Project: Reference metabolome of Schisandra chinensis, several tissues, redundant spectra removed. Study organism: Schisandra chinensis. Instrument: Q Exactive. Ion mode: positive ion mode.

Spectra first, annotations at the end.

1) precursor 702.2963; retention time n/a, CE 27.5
Big peaks (50-100%): 331.1538 [C19H23O5+]. Mid-size peaks (15-50%): 137.0597 [C8H9O2+]; 151.0754 [C9H11O2+]; 287.1276 [C17H19O4+]; 313.1433 [C19H21O4+]. Small peaks (0-15%): 85.0291 [C4H5O2+]; 91.0548 [C7H7+]; 119.0494 [C8H7O+]; 129.0700 [C10H9+]; 149.0598 [C9H9O2+]; 157.0649 [C11H9O+]; 161.0599 [C10H9O2+]; 163.0753 [C10H11O2+]; 167.0855 [C13H11+]; 175.0756; 177.0911 [C11H13O2+]; 189.0911 [C12H13O2+]; 195.0805 [C14H11O+]; 221.0961 [C16H13O+]; 223.0753 [C15H11O2+]; 225.0902; 227.1066 [C15H15O2+]; 253.0859 [C16H13O3+]; 253.1223 [C17H17O2+]; 255.1015 [C16H15O3+]; 285.1120 [C17H17O4+]; 332.1576; 343.1532.
2) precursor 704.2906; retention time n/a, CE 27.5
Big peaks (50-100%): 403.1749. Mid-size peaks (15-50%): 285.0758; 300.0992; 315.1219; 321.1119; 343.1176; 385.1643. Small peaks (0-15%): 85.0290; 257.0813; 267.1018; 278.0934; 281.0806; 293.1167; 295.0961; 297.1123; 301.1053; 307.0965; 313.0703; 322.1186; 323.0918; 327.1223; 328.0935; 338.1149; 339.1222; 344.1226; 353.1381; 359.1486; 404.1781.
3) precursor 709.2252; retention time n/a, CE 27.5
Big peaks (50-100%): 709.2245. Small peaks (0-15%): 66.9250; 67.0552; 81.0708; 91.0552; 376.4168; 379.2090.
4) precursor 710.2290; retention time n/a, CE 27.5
Big peaks (50-100%): 83.0498 [C5H7O+]; 111.0444 [C6H7O2+]; 139.0390 [C7H7O3+]; 157.0497 [C7H9O4+]; 175.0602 [C7H11O5+]. Mid-size peaks (15-50%): 67.0550 [C5H7+]; 85.0291 [C4H5O2+]; 93.0341 [C6H5O+]; 121.0287 [C7H5O2+]; 129.0548 [C6H9O3+]; 147.0440 [C9H7O2+]; 163.0392 [C9H7O3+]; 263.0703 [C17H11O3+]; 273.0605 [C11H13O8+]; 281.0809 [C17H13O4+]; 309.0757 [C18H13O5+]; 447.1127 [C18H23O13+]; 483.1282 [C25H23O10+]. Small peaks (0-15%): 65.0394 [C5H5+]; 69.0343 [C4H5O+]; 95.0497 [C6H7O+]; 107.0495 [C7H7O+]; 119.0494 [C8H7O+]; 229.0858 [C14H13O3+]; 235.0752 [C16H11O2+]; 253.0860 [C16H13O3+]; 291.0654 [C18H11O4+]; 327.0858 [C18H15O6+].
5) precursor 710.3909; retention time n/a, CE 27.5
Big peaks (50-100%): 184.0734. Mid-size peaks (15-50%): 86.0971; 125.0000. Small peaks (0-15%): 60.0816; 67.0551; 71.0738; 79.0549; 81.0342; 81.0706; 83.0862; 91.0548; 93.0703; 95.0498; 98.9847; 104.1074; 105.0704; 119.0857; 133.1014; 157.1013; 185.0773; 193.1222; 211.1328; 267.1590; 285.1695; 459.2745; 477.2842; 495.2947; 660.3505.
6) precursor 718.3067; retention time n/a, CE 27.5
Big peaks (50-100%): 137.0598 [C8H9O2+]. Mid-size peaks (15-50%): 151.0754 [C9H11O2+]; 161.0599 [C10H9O2+]; 163.0754 [C10H11O2+]; 297.1121 [C18H17O4+]; 311.1277 [C19H19O4+]; 479.2063 [C28H31O7+]; 491.2068 [C29H31O7+]. Small peaks (0-15%): 91.0548 [C7H7+]; 103.0547 [C8H7+]; 122.0365; 131.0493 [C9H7O+]; 175.0756 [C11H11O2+]; 177.0911 [C11H13O2+]; 189.0911 [C12H13O2+]; 195.1015 [C11H15O3+]; 207.1016 [C12H15O3+]; 219.1018 [C13H15O3+]; 237.0910 [C16H13O2+]; 265.0864 [C17H13O3+]; 277.0858 [C18H13O3+]; 279.1017 [C18H15O3+]; 285.1122 [C17H17O4+]; 309.1120 [C19H17O4+]; 343.1541 [C20H23O5+]; 461.1953 [C28H29O6+]; 493.2223 [C29H33O7+]; 509.2169 [C29H33O8+].
7) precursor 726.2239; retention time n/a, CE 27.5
Big peaks (50-100%): 163.0390 [C9H7O3+]. Mid-size peaks (15-50%): 83.0498 [C5H7O+]; 111.0444 [C6H7O2+]; 135.0442 [C8H7O2+]; 139.0390 [C7H7O3+]; 175.0603 [C7H11O5+]. Small peaks (0-15%): 67.0551; 85.0291 [C4H5O2+]; 89.0392 [C7H5+]; 93.0341 [C6H5O+]; 117.0338 [C8H5O+]; 121.0287 [C7H5O2+]; 129.0548 [C6H9O3+]; 145.0286 [C9H5O2+]; 157.0496 [C7H9O4+]; 164.0423; 205.0650; 223.0757; 233.0600; 251.0703 [C16H11O3+]; 269.0808 [C16H13O4+]; 273.0604 [C11H13O8+]; 279.0652 [C17H11O4+]; 297.0758 [C17H13O5+]; 307.0599; 325.0706 [C18H13O6+]; 447.1137; 499.1239 [C25H23O11+].
8) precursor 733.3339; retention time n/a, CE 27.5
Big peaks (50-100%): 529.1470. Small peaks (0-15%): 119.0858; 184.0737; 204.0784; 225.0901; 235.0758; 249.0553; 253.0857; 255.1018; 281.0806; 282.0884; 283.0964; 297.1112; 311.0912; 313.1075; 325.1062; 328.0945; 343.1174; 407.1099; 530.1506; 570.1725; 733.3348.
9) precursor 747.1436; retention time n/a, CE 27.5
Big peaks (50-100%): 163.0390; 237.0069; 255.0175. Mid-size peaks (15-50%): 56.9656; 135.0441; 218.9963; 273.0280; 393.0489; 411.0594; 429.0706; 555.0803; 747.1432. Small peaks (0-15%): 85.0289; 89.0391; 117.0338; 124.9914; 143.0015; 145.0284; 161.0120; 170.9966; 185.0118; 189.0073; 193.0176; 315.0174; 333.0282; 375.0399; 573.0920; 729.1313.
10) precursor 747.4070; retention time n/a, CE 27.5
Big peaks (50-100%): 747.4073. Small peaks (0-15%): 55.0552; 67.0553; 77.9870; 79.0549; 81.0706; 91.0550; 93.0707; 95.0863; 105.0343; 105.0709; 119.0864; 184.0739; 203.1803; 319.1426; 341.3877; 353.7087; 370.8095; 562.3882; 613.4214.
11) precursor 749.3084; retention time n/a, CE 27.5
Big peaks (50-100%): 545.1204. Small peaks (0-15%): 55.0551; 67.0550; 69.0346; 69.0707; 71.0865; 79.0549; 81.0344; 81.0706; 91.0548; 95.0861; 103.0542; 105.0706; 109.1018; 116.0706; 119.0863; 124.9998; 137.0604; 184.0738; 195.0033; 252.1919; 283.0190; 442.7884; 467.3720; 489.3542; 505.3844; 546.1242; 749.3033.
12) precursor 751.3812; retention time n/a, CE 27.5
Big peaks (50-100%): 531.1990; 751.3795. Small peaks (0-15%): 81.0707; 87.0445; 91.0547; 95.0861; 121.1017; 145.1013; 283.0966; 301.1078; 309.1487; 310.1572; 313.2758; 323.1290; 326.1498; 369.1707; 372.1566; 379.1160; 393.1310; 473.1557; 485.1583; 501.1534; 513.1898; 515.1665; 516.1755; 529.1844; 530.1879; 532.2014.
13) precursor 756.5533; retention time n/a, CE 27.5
Big peaks (50-100%): 184.0734 [C5H15NO4P+]. Mid-size peaks (15-50%): 86.0970 [C5H12N+]; 125.0000 [C2H6O4P+]. Small peaks (0-15%): 60.0816 [C3H10N+]; 71.0737; 98.9846; 104.1074; 185.0771; 756.5549 [C42H79NO8P+ (precursor)].
14) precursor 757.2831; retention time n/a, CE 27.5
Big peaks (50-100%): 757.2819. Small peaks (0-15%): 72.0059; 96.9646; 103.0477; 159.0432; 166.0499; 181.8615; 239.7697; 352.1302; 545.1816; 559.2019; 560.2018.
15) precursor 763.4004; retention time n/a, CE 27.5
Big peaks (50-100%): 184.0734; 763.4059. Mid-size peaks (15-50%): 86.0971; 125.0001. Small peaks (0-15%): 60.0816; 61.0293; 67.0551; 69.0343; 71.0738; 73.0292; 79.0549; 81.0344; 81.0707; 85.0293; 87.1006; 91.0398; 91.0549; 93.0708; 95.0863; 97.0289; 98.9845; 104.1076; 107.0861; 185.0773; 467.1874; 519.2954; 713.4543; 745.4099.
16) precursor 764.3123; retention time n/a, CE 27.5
Big peaks (50-100%): 137.0598 [C8H9O2+]; 151.0391 [C8H7O3+]; 191.0703 [C11H11O3+]. Mid-size peaks (15-50%): 103.0547 [C8H7+]; 131.0493 [C9H7O+]; 163.0754 [C10H11O2+]; 181.0497 [C9H9O4+]; 263.0915 [C14H15O5+]; 387.1438 [C21H23O7+]. Small peaks (0-15%): 69.0343 [C4H5O+]; 85.0290 [C4H5O2+]; 91.0549 [C7H7+]; 119.0497 [C8H7O+]; 122.0366; 145.0648 [C10H9O+]; 147.0446 [C9H7O2+]; 148.0515; 151.0756 [C9H11O2+]; 161.0600 [C10H9O2+]; 167.0707 [C9H11O3+]; 175.0757 [C11H11O2+]; 177.0546 [C10H9O3+]; 179.0706 [C10H11O3+]; 203.0707 [C12H11O3+]; 205.0859 [C12H13O3+]; 235.0959 [C13H15O4+]; 355.1182 [C20H19O6+]; 517.1866.
17) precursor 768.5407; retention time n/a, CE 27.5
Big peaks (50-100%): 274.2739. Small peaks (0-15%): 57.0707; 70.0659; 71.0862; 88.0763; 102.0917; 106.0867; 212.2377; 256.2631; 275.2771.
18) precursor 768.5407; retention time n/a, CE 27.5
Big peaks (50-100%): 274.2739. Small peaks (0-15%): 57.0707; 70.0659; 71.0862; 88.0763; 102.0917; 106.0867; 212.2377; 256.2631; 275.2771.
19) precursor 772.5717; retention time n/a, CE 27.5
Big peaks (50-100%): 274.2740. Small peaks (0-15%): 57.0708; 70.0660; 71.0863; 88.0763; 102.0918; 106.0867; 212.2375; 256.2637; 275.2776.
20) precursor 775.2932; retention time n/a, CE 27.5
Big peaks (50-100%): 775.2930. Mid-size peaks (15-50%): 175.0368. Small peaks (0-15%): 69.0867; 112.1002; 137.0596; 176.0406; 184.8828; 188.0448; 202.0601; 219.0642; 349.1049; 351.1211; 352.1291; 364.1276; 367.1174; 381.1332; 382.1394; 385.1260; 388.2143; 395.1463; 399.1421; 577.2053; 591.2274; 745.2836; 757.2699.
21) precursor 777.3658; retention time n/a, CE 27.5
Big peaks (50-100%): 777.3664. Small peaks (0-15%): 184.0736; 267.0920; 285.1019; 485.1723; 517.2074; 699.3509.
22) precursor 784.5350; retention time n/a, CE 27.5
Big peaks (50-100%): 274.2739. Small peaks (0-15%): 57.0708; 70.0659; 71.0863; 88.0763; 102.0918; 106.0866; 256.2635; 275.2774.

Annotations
1 (702.2963): Ion C32H48NO16+, likely [M+NH4]+ of C32H44O16; structure open. (p = 0.94)
2 (704.2906): Unknown.
3 (709.2252): Not annotated.
4 (710.2290): Ion C32H40NO17+, likely [M+NH4]+ of C32H36O17; structure open. (p = 0.93)
5 (710.3909): No confident match or formula.
6 (718.3067): Ion C36H48NO14+, likely [M+NH4]+ of C36H44O14; structure open. (p = 0.99)
7 (726.2239): Ion C32H40NO18+, likely [M+NH4]+ of C32H36O18; structure open.
Chance of each structure for C32H36O18 [M+NH4]+: O=C(OC1CC(O)(C(=O)O)CC(O)C1O)C1C(C(=O)OC2CC(O)(C(=O)O)CC(O)C2O)C(c2ccc(O)c(O)c2)C1c1ccc(O)c(O)c1 (0.15); other (0.85)
8 (733.3339): Not annotated.
9 (747.1436): No confident match or formula.
10 (747.4070): Unknown.
11 (749.3084): No confident match or formula.
12 (751.3812): Unassigned.
13 (756.5533): Level 3: PC 34:3 | C42H78NO8P | [M+H]+.
14 (757.2831): No annotation.
15 (763.4004): Unassigned.
16 (764.3123): Ion C37H50NO16+, likely [M+NH4]+ of C37H46O16; structure open. Likely class: Lignan glycosides. (p = 0.98)
17 (768.5407): No confident match or formula.
18 (768.5407): No confident match or formula.
19 (772.5717): Unassigned.
20 (775.2932): Unassigned.
21 (777.3658): Unknown.
22 (784.5350): No confident match or formula.
